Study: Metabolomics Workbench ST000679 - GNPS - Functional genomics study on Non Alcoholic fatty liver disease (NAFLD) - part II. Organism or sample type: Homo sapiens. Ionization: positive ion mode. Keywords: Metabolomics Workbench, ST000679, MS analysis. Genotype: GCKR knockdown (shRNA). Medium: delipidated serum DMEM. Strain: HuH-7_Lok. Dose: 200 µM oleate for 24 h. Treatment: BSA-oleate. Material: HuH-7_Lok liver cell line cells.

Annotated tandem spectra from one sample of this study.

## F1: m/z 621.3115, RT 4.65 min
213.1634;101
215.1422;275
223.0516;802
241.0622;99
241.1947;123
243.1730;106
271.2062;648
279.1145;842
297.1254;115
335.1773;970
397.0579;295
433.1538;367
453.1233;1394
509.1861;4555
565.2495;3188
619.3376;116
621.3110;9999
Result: Main product ions: 565.2495 C29H43O7P2+, 509.1861 C25H35O7P2+, 453.1233 C21H27O7P2+, 223.0516 C11H12O3P+. Likely formula C33H50O7P2 ([M+H]+, ion C33H51O7P2+). Class: Benzene and substituted derivatives.
Candidates for C33H50O7P2 [M+H]+, with the chance of each: CC(C)(C)c1ccc(OP2OCC3(CO2)COP(=O)(Oc2ccc(C(C)(C)C)cc2C(C)(C)C)OC3)c(C(C)(C)C)c1 0.30; CC(C)(C)c1ccc(OP2(=O)OCC3(CO2)COP(=O)(c2ccc(C(C)(C)C)cc2C(C)(C)C)OC3)c(C(C)(C)C)c1 (in silico) 0.04; not listed 0.66

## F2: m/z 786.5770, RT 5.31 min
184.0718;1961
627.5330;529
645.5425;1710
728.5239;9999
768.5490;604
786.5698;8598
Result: Unknown.

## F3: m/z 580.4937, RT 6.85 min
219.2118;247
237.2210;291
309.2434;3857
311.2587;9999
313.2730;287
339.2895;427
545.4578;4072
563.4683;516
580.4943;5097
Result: Fragments: 545.4578 C35H61O4+, 311.2587 C19H35O3+. Lipid: DG 16:1_16:2 (C35H62O5, [M+NH4]+).

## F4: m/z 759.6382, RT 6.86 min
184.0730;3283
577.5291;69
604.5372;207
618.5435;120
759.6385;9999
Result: SM 38:1;O2, C43H87N2O6P, [M+H]+; sphingomyelin by its class-specific fragments.

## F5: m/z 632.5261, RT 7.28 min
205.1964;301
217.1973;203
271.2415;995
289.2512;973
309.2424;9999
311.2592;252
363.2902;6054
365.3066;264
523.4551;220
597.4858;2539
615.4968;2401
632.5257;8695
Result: Assigned ions: 615.4968 C39H67O5+, 597.4858 C39H65O4+, 363.2902 C23H39O3+, 309.2424 C19H33O3+, 289.2512 C20H33O+, 271.2415 C20H31+. Head-group and chain ions give diacylglycerol: DG 16:2_20:3, C39H66O5, [M+NH4]+.

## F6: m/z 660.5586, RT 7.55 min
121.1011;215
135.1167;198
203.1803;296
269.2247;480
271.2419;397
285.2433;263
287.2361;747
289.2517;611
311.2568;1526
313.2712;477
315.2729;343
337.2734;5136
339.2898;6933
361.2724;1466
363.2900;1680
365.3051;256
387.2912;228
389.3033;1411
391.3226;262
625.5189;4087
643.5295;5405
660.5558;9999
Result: Fragments: 643.5295 C41H71O5+, 339.2898 C21H39O3+. Lipid: DG 38:5 (C41H70O5, [M+NH4]+). Sum composition; the individual chains are not resolved.

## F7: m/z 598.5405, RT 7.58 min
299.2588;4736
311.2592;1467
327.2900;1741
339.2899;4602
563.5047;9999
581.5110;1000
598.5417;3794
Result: Fragments: 581.5110 C36H69O5+, 563.5047 C36H67O4+, 339.2899 C21H39O3+, 327.2900 C20H39O3+, 311.2592 C19H35O3+, 299.2588 C18H35O3+. DG 33:1, C36H68O5, [M+NH4]+; diacylglycerol by its class-specific fragments. Only the total of carbons and double bonds is known.

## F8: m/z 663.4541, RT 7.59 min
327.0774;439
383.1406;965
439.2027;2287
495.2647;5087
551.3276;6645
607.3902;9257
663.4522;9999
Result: Losses: C4H8 (butene) to 607.3902. Putatively Tris(2,4-di-tert-butylphenyl)phosphate (C42H63O4P, [M+H]+): CC(C)(C)c1ccc(OP(=O)(Oc2ccc(C(C)(C)C)cc2C(C)(C)C)Oc2ccc(C(C)(C)C)cc2C(C)(C)C)c(C(C)(C)C)c1

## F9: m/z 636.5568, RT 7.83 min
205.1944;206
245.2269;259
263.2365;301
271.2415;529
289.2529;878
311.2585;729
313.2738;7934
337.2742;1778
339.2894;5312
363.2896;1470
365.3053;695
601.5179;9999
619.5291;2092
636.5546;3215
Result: Fragments are those of a diacylglycerol. Mass fits DG 36:3, C39H70O5, as [M+NH4]+.

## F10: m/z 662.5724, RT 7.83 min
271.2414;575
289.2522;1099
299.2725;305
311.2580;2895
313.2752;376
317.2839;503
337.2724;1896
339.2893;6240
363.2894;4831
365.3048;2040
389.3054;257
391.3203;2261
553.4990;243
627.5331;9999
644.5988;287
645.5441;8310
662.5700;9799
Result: Peaks explained: 645.5441 C41H73O5+, 627.5331 C41H71O4+, 339.2893 C21H39O3+. Lipid: DG 38:4 (C41H72O5, [M+NH4]+).

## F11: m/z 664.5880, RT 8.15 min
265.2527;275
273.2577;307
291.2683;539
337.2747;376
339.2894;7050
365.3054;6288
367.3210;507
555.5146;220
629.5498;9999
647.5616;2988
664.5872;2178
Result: Assigned ions: 629.5498 C41H73O4+, 365.3054 C23H41O3+, 339.2894 C21H39O3+. DG 18:1_20:2, C41H74O5, [M+NH4]+; diacylglycerol by its class-specific fragments.

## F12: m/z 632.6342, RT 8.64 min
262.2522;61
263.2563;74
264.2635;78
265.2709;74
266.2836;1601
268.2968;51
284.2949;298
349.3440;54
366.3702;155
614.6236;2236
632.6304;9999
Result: Composition C42H82NO2+; not identified further.
